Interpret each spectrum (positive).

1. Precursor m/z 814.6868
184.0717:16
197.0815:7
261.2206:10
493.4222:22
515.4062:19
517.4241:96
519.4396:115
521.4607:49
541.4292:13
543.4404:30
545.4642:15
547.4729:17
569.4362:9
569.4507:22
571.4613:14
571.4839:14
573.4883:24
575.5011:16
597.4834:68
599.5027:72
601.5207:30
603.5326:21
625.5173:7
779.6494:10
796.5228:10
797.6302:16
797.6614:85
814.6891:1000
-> Fragments: 797.6614 C51H89O6+, 519.4396 C33H59O4+, 517.4241 C33H57O4+. Ion formula C51H92NO6+; adduct and structure open. Likely class: Glycerolipids. RT 573 s.

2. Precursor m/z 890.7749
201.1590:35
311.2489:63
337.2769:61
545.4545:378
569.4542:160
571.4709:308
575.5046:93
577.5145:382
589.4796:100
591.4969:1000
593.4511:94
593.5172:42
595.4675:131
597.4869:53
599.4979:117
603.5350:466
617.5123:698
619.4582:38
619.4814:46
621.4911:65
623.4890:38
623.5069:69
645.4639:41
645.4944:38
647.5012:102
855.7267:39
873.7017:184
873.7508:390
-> Assigned ions: 617.5123 C39H69O5+, 591.4969 C37H67O5+. Ion C55H104NO7+, likely [M+NH4]+ of C55H100O7; structure open. Likely class: Glycerolipids. RT 579 s.

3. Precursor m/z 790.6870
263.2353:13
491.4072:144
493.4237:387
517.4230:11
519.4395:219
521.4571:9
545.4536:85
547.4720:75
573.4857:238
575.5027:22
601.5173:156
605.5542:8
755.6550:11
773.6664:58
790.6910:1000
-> [M+NH4]+ of TG 46:3, C49H88O6 (rule-based lipid annotation). RT 578 s.

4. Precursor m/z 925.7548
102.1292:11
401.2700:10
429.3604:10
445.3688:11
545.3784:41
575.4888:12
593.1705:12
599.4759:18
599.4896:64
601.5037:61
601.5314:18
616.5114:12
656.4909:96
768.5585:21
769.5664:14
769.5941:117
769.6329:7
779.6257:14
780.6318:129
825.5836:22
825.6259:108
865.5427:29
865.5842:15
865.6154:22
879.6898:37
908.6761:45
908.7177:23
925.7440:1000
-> Ion formula C57H101N2O7+; adduct and structure open. Another ion of the same compound would help confirm this. RT 579 s.

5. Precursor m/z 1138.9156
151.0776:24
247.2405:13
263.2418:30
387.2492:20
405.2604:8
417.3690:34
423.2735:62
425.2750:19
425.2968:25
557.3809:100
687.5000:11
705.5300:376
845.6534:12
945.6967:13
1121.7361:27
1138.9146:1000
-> Not annotated. RT 579 s.

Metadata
Sample origin: Homo sapiens
Study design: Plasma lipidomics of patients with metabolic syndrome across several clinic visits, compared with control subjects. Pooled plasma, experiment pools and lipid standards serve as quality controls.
Time: visit 4
Material: plasma
Clinical group: metabolic syndrome
Study: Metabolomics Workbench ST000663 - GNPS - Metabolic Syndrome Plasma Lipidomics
Tags: Metabolomics Workbench, ST000663, MS analysis
